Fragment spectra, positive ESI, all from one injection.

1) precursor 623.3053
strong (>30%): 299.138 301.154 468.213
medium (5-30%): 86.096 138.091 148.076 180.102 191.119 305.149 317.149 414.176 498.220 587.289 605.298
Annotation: Likely formula C33H42N4O8 ([M+H]+, ion C33H43N4O8+). Estimated probability 0.91. Eluted at 4.6 min.
Peaks: 605.298 C33H41N4O7+ (H2O lost) | 587.289 C33H39N4O6+ (2 H2O lost) | 468.213 C25H30N3O6+ | 414.176 C17H26N4O8+• | 317.149 C17H21N2O4+ | 305.149 C16H21N2O4+ | 301.154 C17H21N2O3+ | 299.138 C17H19N2O3+ | 191.119 C11H15N2O+ | 180.102 C10H14NO2+ | 148.076 C9H10NO+ | 138.091 C8H12NO+ | 86.096 C5H12N+

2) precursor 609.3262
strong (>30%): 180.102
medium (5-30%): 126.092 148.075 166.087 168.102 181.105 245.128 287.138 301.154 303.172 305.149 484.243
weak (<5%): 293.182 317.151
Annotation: Likely formula C33H44N4O7 ([M+H]+, ion C33H45N4O7+). Estimated probability 0.97. Eluted at 4.6 min.
Peaks: 484.243 C26H34N3O6+ | 305.149 C16H21N2O4+ | 303.172 C17H23N2O3+ | 301.154 C17H21N2O3+ | 293.182 C11H25N4O5+ | 287.138 C16H19N2O3+ | 245.128 C14H17N2O2+ | 180.102 C10H14NO2+ | 168.102 C9H14NO2+ | 166.087 C9H12NO2+ | 148.075 C9H10NO+ | 126.092 C7H12NO+

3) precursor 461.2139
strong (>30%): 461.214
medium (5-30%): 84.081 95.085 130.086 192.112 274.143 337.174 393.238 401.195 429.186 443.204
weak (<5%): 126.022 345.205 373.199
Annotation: Best formula C21H28N6O6 as [M+H]+; not identified further. Eluted at 4.7 min.
Peaks: 461.214 C21H29N6O6+ precursor | 443.204 C21H27N6O5+ (H2O lost) | 429.186 C20H25N6O5+ (CH4O lost) | 373.199 C18H25N6O3+ (C3H4O3 lost) | 337.174 C15H23N5O4+• | 274.143 C16H20NO3+ | 192.112 C10H14N3O+ | 130.086 C6H12NO2+ | 95.085 C7H11+ | 84.081 C5H10N+

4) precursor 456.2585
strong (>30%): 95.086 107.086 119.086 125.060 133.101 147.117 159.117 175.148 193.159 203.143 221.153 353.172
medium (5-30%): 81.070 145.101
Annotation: Likely formula C23H34O8 ([M+NH4]+, ion C23H38NO8+). Estimated probability 0.97. Eluted at 4.7 min.
Peaks: 221.153 C14H21O2+ | 203.143 C14H19O+ | 193.159 C13H21O+ | 175.148 C13H19+ | 159.117 C12H15+ | 147.117 C11H15+ | 145.101 C11H13+ | 133.101 C10H13+ | 125.060 C7H9O2+ | 119.086 C9H11+ | 107.086 C8H11+ | 95.086 C7H11+ | 81.070 C6H9+

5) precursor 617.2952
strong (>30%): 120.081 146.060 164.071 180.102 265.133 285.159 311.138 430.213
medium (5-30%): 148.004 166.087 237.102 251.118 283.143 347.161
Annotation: Likely formula C34H40N4O7 ([M+H]+, ion C34H41N4O7+). Estimated probability 0.98. Eluted at 4.7 min.
Candidates for C34H40N4O7 [M+H]+, with the chance of each: 0.11 C=CC1=C(C)C(Cc2[nH]c(C3c4[nH]c(Cc5[nH]c(C=O)c(C)c5CC)c(C)c4C(O)C3C(=O)O)c(CCC(=O)O)c2C)NC1=O (in silico) | 0.89 not listed
Peaks: 430.213 C26H28N3O3+ | 347.161 C18H23N2O5+ | 311.138 C18H19N2O3+ | 285.159 C17H21N2O2+ | 283.143 C17H19N2O2+ | 265.133 C17H17N2O+ | 251.118 C16H15N2O+ | 237.102 C15H13N2O+ | 180.102 C10H14NO2+ | 166.087 C9H12NO2+ | 164.071 C9H10NO2+ | 146.060 C9H8NO+ | 120.081 C8H10N+

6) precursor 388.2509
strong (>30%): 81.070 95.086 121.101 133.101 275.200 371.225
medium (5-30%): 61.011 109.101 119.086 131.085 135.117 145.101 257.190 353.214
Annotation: Ion formula probably C20H38NO4S+. Estimated probability 0.79. Eluted at 4.8 min.
Peaks: 371.225 C20H35O4S+ (NH3 lost) | 353.214 C20H33O3S+ (H2O + NH3 lost) | 275.200 C18H27O2+ | 257.190 C18H25O+ | 145.101 C11H13+ | 135.117 C10H15+ | 133.101 C10H13+ | 131.085 C10H11+ | 121.101 C9H13+ | 119.086 C9H11+ | 109.101 C8H13+ | 95.086 C7H11+ | 81.070 C6H9+ | 61.011 C2H5S+

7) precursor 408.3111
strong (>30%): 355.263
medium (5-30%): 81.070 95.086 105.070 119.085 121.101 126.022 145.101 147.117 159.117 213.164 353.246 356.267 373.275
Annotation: Ion formula C24H42NO4+; adduct and structure open. Likely class: Steroids and steroid derivatives. Estimated probability 1.00. Eluted at 4.8 min.
Candidates for C24H38O4 [M+NH4]+, with the chance of each: 0.37 Apocholic acid, CC(CCC(=O)O)C1CCC2=C3CCC4CC(O)CCC4(C)C3CC(O)C21C | 0.07 7alpha-hydroxy-3-oxo-5beta-cholan-24-oate, CC(CCC(=O)O)C1CCC2C3C(O)CC4CC(=O)CCC4(C)C3CCC12C | 0.56 not listed
Peaks: 373.275 C24H37O3+ (H2O + NH3 lost) | 355.263 C24H35O2+ (2 H2O + NH3 lost) | 213.164 C16H21+ | 159.117 C12H15+ | 147.117 C11H15+ | 145.101 C11H13+ | 121.101 C9H13+ | 119.085 C9H11+ | 105.070 C8H9+ | 95.086 C7H11+ | 81.070 C6H9+

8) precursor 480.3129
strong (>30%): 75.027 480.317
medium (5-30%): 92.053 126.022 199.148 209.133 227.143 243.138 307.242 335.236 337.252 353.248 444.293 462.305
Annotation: Level 3: related to the [M+H]+ ion of a known compound, CSCCNC1CCC2(C)C(C1)CC(O)C1C2CC(O)C2(C)C(C(C)CCC(=O)O)CCC12, with -H2 (-2.0157 Da). So [M+H]+ of C27H45NO4S. The formula is firmer than the structure. Eluted at 4.8 min.
Peaks: 480.317 C27H46NO4S+ precursor | 462.305 C27H44NO3S+ (H2O lost) | 444.293 C27H42NO2S+ (2 H2O lost) | 353.248 C24H33O2+ | 337.252 C24H33O+ | 335.236 C24H31O+ | 243.138 C16H19O2+ | 227.143 C16H19O+ | 209.133 C16H17+ | 199.148 C15H19+ | 92.053 C3H10NS+ | 75.027 C3H7S+

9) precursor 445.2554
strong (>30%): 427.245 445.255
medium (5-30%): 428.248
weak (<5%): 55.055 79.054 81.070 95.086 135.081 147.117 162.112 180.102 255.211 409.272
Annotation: Likely formula C24H38O6 ([M+Na]+, ion C24H38NaO6+). Estimated probability 0.91. Eluted at 4.8 min.
Peaks: 445.255 C24H38NaO6+ precursor | 427.245 C24H36NaO5+ (H2O lost) | 95.086 C7H11+

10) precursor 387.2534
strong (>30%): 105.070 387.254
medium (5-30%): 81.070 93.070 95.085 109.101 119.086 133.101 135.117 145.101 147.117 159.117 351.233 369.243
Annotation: Ion formula C24H35O4+; adduct and structure open. Estimated probability 1.00. Eluted at 4.8 min.
Peaks: 387.254 C24H35O4+ precursor | 369.243 C24H33O3+ (H2O lost) | 351.233 C24H31O2+ (2 H2O lost) | 159.117 C12H15+ | 147.117 C11H15+ | 145.101 C11H13+ | 135.117 C10H15+ | 133.101 C10H13+ | 119.086 C9H11+ | 109.101 C8H13+ | 105.070 C8H9+ | 95.085 C7H11+ | 93.070 C7H9+ | 81.070 C6H9+

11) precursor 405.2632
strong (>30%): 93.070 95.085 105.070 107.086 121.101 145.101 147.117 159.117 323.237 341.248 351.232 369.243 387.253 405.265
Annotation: Level 3: related to the [M+H-2H2O]+ ion of Muricholic acid, CC(CCC(=O)O)C1CCC2C3C(O)C(O)C4CC(O)CCC4(C)C3CCC12C, with +O2 (+31.9898 Da). Ion formula C24H37O5+. The scaffold is a hypothesis. Eluted at 4.8 min.
Peaks: 405.265 C24H37O5+ precursor | 387.253 C24H35O4+ (H2O lost) | 369.243 C24H33O3+ (2 H2O lost) | 351.232 C24H31O2+ (3 H2O lost) | 159.117 C12H15+ | 147.117 C11H15+ | 145.101 C11H13+ | 121.101 C9H13+ | 107.086 C8H11+ | 105.070 C8H9+ | 95.085 C7H11+ | 93.070 C7H9+

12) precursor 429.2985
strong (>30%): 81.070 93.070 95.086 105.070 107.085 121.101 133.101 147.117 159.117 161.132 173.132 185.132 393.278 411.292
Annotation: Ion formula C27H41O4+; adduct and structure open. Estimated probability 1.00. Eluted at 4.8 min.
Peaks: 411.292 C27H39O3+ (H2O lost) | 393.278 C27H37O2+ (2 H2O lost) | 185.132 C14H17+ | 173.132 C13H17+ | 161.132 C12H17+ | 159.117 C12H15+ | 147.117 C11H15+ | 133.101 C10H13+ | 121.101 C9H13+ | 107.085 C8H11+ | 105.070 C8H9+ | 95.086 C7H11+ | 93.070 C7H9+ | 81.070 C6H9+

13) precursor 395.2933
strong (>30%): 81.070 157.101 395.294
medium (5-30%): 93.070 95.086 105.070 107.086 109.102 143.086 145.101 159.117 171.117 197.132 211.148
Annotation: Ion formula C27H39O2+; adduct and structure open. Likely class: Steroids and steroid derivatives. Estimated probability 1.00. Eluted at 4.9 min.
Peaks: 395.294 C27H39O2+ precursor | 211.148 C16H19+ | 197.132 C15H17+ | 171.117 C13H15+ | 159.117 C12H15+ | 157.101 C12H13+ | 145.101 C11H13+ | 143.086 C11H11+ | 109.102 C8H13+ | 107.086 C8H11+ | 105.070 C8H9+ | 95.086 C7H11+ | 93.070 C7H9+ | 81.070 C6H9+

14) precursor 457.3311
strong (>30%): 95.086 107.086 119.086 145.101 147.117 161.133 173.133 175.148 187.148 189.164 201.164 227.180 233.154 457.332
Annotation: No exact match. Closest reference: Asiatic Acid, CC1CCC2(C(=O)O)CCC3(C)C(=CCC4C5(C)CC(O)C(O)C(C)(CO)C5CCC43C)C2C1C ([M+H-H2O]+ 471.3469), shifted by -14.0157 (-CH2). Ion formula C29H45O4+. The scaffold is a hypothesis. Eluted at 4.9 min.
Peaks: 457.332 C29H45O4+ precursor | 233.154 C15H21O2+ | 201.164 C15H21+ | 189.164 C14H21+ | 187.148 C14H19+ | 175.148 C13H19+ | 173.133 C13H17+ | 161.133 C12H17+ | 147.117 C11H15+ | 145.101 C11H13+ | 119.086 C9H11+ | 107.086 C8H11+ | 95.086 C7H11+

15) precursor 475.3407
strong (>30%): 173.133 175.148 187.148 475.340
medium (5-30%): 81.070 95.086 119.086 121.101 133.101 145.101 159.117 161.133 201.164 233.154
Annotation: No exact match. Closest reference: ilexgeninA, CC1CCC2(C(=O)O)CCC3(C)C(=CCC4C5(C)CCC(O)C(C)(C(=O)O)C5CCC43C)C2C1(C)O ([M+H]+ 503.3367), shifted by -27.9949 (-CO). Formula C29H46O5, [M+H]+. Treat the relationship as a lead only. Eluted at 4.9 min.
Peaks: 475.340 C29H47O5+ precursor | 201.164 C15H21+ | 187.148 C14H19+ | 175.148 C13H19+ | 173.133 C13H17+ | 161.133 C12H17+ | 159.117 C12H15+ | 145.101 C11H13+ | 133.101 C10H13+ | 121.101 C9H13+ | 119.086 C9H11+ | 95.086 C7H11+ | 81.070 C6H9+

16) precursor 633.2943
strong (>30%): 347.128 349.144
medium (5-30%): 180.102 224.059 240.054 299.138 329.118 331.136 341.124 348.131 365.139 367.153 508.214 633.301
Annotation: Unknown. Eluted at 5.1 min.

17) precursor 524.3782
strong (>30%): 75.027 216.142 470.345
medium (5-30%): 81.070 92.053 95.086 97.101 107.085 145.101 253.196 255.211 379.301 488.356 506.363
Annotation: Likely formula C30H53NO4S ([M+H]+, ion C30H54NO4S+). Likely class: Steroids and steroid derivatives. Estimated probability 0.97. Eluted at 5.2 min.
Candidates for C30H53NO4S [M+H]+, with the chance of each: 0.22 CSCCNC(=O)C(C)CCCC(C)C1CCC2C3C(O)CC4CC(O)CCC4(C)C3CC(O)C12C (in silico) | 0.78 not listed
Peaks: 488.356 C30H50NO2S+ (2 H2O lost) | 470.345 C30H48NOS+ (3 H2O lost) | 379.301 C27H39O+ | 255.211 C19H27+ | 253.196 C19H25+ | 216.142 C11H22NOS+ | 145.101 C11H13+ | 107.085 C8H11+ | 97.101 C7H13+ | 95.086 C7H11+ | 92.053 C3H10NS+ | 81.070 C6H9+ | 75.027 C3H7S+

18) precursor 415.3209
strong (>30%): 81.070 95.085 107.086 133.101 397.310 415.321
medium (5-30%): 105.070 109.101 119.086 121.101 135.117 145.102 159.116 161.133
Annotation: Level 3: related to the [M+H-H2O]+ ion of a known compound, CCOC(=O)CCC(C)C1CCC2C3CCC4CC(O)CCC4(C)C3CC(O)C12C, with +C (+12.0000 Da). Ion formula C27H43O3+. The formula is firmer than the structure. Eluted at 5.2 min.
Peaks: 415.321 C27H43O3+ precursor | 397.310 C27H41O2+ (H2O lost) | 161.133 C12H17+ | 159.116 C12H15+ | 145.102 C11H13+ | 135.117 C10H15+ | 133.101 C10H13+ | 121.101 C9H13+ | 119.086 C9H11+ | 109.101 C8H13+ | 107.086 C8H11+ | 105.070 C8H9+ | 95.085 C7H11+ | 81.070 C6H9+

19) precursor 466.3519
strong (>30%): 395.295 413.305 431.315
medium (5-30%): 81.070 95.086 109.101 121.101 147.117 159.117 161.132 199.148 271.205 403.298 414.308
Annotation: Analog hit: ChenoDeoxyCholic acid | CC(CCC(=O)O)C1CCC2C3C(O)CC4CC(O)CCC4(C)C3CCC12C | [M+NH4]+ | delta +56.0262 | +C3H4O. Formula C27H44O5, [M+NH4]+. Treat the relationship as a lead only. Eluted at 5.3 min.
Peaks: 431.315 C27H43O4+ (H2O + NH3 lost) | 413.305 C27H41O3+ (2 H2O + NH3 lost) | 395.295 C27H39O2+ (H9NO3 lost) | 161.132 C12H17+ | 159.117 C12H15+ | 147.117 C11H15+ | 121.101 C9H13+ | 109.101 C8H13+ | 95.086 C7H11+ | 81.070 C6H9+

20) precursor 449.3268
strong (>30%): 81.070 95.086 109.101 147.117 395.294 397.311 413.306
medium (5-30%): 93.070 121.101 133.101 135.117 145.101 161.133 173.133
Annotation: Ion formula C27H45O5+; adduct and structure open. Likely class: Steroids and steroid derivatives. Estimated probability 1.00. Eluted at 5.3 min.
Peaks: 413.306 C27H41O3+ (2 H2O lost) | 395.294 C27H39O2+ (3 H2O lost) | 173.133 C13H17+ | 161.133 C12H17+ | 147.117 C11H15+ | 145.101 C11H13+ | 135.117 C10H15+ | 133.101 C10H13+ | 121.101 C9H13+ | 109.101 C8H13+ | 95.086 C7H11+ | 93.070 C7H9+ | 81.070 C6H9+

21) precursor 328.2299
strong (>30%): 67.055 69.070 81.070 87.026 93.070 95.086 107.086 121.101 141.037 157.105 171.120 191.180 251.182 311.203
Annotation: Ion formula C18H34NO2S+; adduct and structure open. Estimated probability 0.94. Eluted at 5.3 min.
Peaks: 311.203 C18H31O2S+ (NH3 lost) | 251.182 C16H27S+ (C2H7NO2 lost) | 191.180 C14H23+ | 171.120 C10H19S+ | 157.105 C9H17S+ | 141.037 C7H9OS+ | 121.101 C9H13+ | 107.086 C8H11+ | 95.086 C7H11+ | 93.070 C7H9+ | 87.026 C4H7S+ | 81.070 C6H9+ | 69.070 C5H9+ | 67.055 C5H7+

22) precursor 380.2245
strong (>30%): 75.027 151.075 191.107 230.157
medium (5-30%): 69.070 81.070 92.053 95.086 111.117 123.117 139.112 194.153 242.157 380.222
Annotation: Likely formula C21H33NO3S ([M+H]+, ion C21H34NO3S+). Likely class: Benzopyrans. Estimated probability 0.99. Eluted at 5.3 min.
Candidates for C21H33NO3S [M+H]+, with the chance of each: 0.21 CSCCNC(=O)C(C)CCCC1(C)CCc2cc(O)c(C)c(C)c2O1 (in silico) | 0.79 not listed
Peaks: 380.222 C21H34NO3S+ precursor | 242.157 C13H24NOS+ | 230.157 C12H24NOS+ | 194.153 C12H20NO+ | 191.107 C12H15O2+ | 151.075 C9H11O2+ | 139.112 C9H15O+ | 123.117 C9H15+ | 111.117 C8H15+ | 95.086 C7H11+ | 92.053 C3H10NS+ | 81.070 C6H9+ | 75.027 C3H7S+ | 69.070 C5H9+

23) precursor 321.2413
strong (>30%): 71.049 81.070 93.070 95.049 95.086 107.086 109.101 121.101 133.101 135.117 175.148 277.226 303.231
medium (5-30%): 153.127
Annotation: Likely formula C20H32O3 ([M+H]+, ion C20H33O3+). Estimated probability 0.76. Eluted at 5.4 min.
Peaks: 303.231 C20H31O2+ (H2O lost) | 175.148 C13H19+ | 153.127 C10H17O+ | 135.117 C10H15+ | 133.101 C10H13+ | 121.101 C9H13+ | 109.101 C8H13+ | 107.086 C8H11+ | 95.086 C7H11+ | 95.049 C6H7O+ | 93.070 C7H9+ | 81.070 C6H9+ | 71.049 C4H7O+

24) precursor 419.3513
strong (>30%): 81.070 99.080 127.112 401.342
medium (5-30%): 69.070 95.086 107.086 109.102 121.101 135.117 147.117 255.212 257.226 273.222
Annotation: Likely formula C27H46O3 ([M+H]+, ion C27H47O3+). Estimated probability 0.80. Eluted at 5.5 min.
Peaks: 401.342 C27H45O2+ (H2O lost) | 273.222 C19H29O+ | 257.226 C19H29+ | 147.117 C11H15+ | 135.117 C10H15+ | 127.112 C8H15O+ | 121.101 C9H13+ | 109.102 C8H13+ | 107.086 C8H11+ | 99.080 C6H11O+ | 95.086 C7H11+ | 81.070 C6H9+ | 69.070 C5H9+

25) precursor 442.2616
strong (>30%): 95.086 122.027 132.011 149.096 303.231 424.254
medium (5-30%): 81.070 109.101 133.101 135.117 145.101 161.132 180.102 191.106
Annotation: Likely formula C23H39NO5S ([M+H]+, ion C23H40NO5S+). Estimated probability 0.92. Eluted at 5.5 min.
Peaks: 424.254 C23H38NO4S+ (H2O lost) | 191.106 C12H15O2+ | 180.102 C10H14NO2+ | 161.132 C12H17+ | 149.096 C10H13O+ | 145.101 C11H13+ | 135.117 C10H15+ | 133.101 C10H13+ | 132.011 C4H6NO2S+ | 122.027 C3H8NO2S+ | 109.101 C8H13+ | 95.086 C7H11+ | 81.070 C6H9+

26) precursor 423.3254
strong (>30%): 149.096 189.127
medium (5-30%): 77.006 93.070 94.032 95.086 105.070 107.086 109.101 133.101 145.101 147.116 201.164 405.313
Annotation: Ion formula C29H43O2+; adduct and structure open. Likely class: Prenol lipids. Estimated probability 0.99. Eluted at 5.6 min.
Peaks: 201.164 C15H21+ | 189.127 C13H17O+ | 149.096 C10H13O+ | 147.116 C11H15+ | 145.101 C11H13+ | 133.101 C10H13+ | 109.101 C8H13+ | 107.086 C8H11+ | 105.070 C8H9+ | 95.086 C7H11+ | 93.070 C7H9+

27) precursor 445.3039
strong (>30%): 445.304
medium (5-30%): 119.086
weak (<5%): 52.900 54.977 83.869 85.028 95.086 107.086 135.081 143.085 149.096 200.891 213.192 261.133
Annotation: Ion formula C24H42N2NaO4+; adduct and structure open. Another ion of the same compound would help confirm this. Estimated probability 0.90. Eluted at 5.6 min.
Peaks: 445.304 C24H42N2NaO4+ precursor | 261.133 C13H20NNaO3+• | 149.096 C10H13O+ | 143.085 C11H11+ | 135.081 C9H11O+ | 119.086 C9H11+ | 107.086 C8H11+ | 95.086 C7H11+ | 85.028 C4H5O2+

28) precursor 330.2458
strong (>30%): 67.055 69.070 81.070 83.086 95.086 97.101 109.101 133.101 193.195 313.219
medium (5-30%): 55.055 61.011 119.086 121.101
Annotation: Level 4: C18H35NO2S | [M+H]+. Eluted at 5.6 min.
Peaks: 313.219 C18H33O2S+ (NH3 lost) | 193.195 C14H25+ | 133.101 C10H13+ | 121.101 C9H13+ | 119.086 C9H11+ | 109.101 C8H13+ | 97.101 C7H13+ | 95.086 C7H11+ | 83.086 C6H11+ | 81.070 C6H9+ | 69.070 C5H9+ | 67.055 C5H7+ | 61.011 C2H5S+ | 55.055 C4H7+

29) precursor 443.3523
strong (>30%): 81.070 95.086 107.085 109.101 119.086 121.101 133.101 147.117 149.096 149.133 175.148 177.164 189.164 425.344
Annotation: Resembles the [M+H]+ spectrum of Soyaspongenol C (CC1(C)C=CC2(C)CCC3(C)C(=CCC4C5(C)CCC(O)C(C)(CO)C5CCC43C)C2C1, m/z 441.3727); the precursor differs by +O -CH2. Ion C29H47O3+, neutral C29H46O3. The link is tentative. Eluted at 5.7 min.
Peaks: 189.164 C14H21+ | 177.164 C13H21+ | 175.148 C13H19+ | 149.133 C11H17+ | 149.096 C10H13O+ | 147.117 C11H15+ | 133.101 C10H13+ | 121.101 C9H13+ | 119.086 C9H11+ | 109.101 C8H13+ | 107.085 C8H11+ | 95.086 C7H11+ | 81.070 C6H9+

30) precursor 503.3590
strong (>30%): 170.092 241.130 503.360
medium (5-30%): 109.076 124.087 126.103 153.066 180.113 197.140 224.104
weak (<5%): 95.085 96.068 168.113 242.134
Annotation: Likely formula C28H46N4O4 ([M+H]+, ion C28H47N4O4+). Estimated probability 0.93. Eluted at 5.7 min.
Candidates for C28H46N4O4 [M+H]+, with the chance of each: 0.22 CCCCCC=CCC=CCCCCCCCC(=O)NCCC(=O)NC(Cc1cncn1C)C(=O)O (in silico) | 0.78 not listed
Peaks: 503.360 C28H47N4O4+ precursor | 241.130 C10H17N4O3+ | 224.104 C10H14N3O3+ | 197.140 C9H17N4O+ | 180.113 C9H14N3O+ | 170.092 C7H12N3O2+ | 168.113 C8H14N3O+ | 153.066 C7H9N2O2+ | 126.103 C6H12N3+ | 124.087 C6H10N3+ | 109.076 C6H9N2+ | 95.085 C7H11+

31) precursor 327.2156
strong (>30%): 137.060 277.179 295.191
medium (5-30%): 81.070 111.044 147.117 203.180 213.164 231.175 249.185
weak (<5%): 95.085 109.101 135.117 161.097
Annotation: Likely formula C18H30O5 ([M+H]+, ion C18H31O5+). Estimated probability 0.96. Eluted at 5.8 min.
Candidates for C18H30O5 [M+H]+, with the chance of each: 0.41 11-(2-methoxy-3,4-dimethyl-5-oxofuran-2-yl)undecanoic acid, COC1(CCCCCCCCCCC(=O)O)OC(=O)C(C)=C1C | 0.11 COC(=O)CCCCCCCCCCC1(O)OC(=O)C(C)=C1C | 0.48 not listed
Peaks: 295.191 C17H27O4+ (CH4O lost) | 277.179 C17H25O3+ (CH6O2 lost) | 249.185 C16H25O2+ (C2H6O3 lost) | 231.175 C16H23O+ (C2H8O4 lost) | 213.164 C16H21+ | 203.180 C15H23+ | 161.097 C11H13O+ | 147.117 C11H15+ | 137.060 C8H9O2+ | 135.117 C10H15+ | 111.044 C6H7O2+ | 109.101 C8H13+ | 95.085 C7H11+ | 81.070 C6H9+

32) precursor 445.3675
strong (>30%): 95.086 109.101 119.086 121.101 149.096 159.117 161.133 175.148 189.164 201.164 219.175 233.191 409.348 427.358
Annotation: Level 3: related to the [M+H-H2O]+ ion of 5beta-Cholestane-3alpha,7alpha,26-triol, CC(CO)CCCC(C)C1CCC2C3C(O)CC4CC(O)CCC4(C)C3CCC12C, with +C2H2O (+42.0106 Da). Ion formula C29H49O3+. The scaffold is a hypothesis. Eluted at 5.8 min.
Peaks: 427.358 C29H47O2+ (H2O lost) | 409.348 C29H45O+ (2 H2O lost) | 233.191 C16H25O+ | 219.175 C15H23O+ | 201.164 C15H21+ | 189.164 C14H21+ | 175.148 C13H19+ | 161.133 C12H17+ | 159.117 C12H15+ | 149.096 C10H13O+ | 121.101 C9H13+ | 119.086 C9H11+ | 109.101 C8H13+ | 95.086 C7H11+

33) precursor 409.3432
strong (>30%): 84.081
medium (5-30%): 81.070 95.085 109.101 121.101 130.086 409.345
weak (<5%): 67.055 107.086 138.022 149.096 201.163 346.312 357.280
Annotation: Likely formula C24H44N2O3 ([M+H]+, ion C24H45N2O3+). Estimated probability 0.92. Eluted at 5.9 min.
Peaks: 409.345 C24H45N2O3+ precursor | 346.312 C23H40NO+ (CH5NO2 lost) | 201.163 C15H21+ | 149.096 C10H13O+ | 130.086 C6H12NO2+ | 121.101 C9H13+ | 109.101 C8H13+ | 107.086 C8H11+ | 95.085 C7H11+ | 84.081 C5H10N+ | 81.070 C6H9+
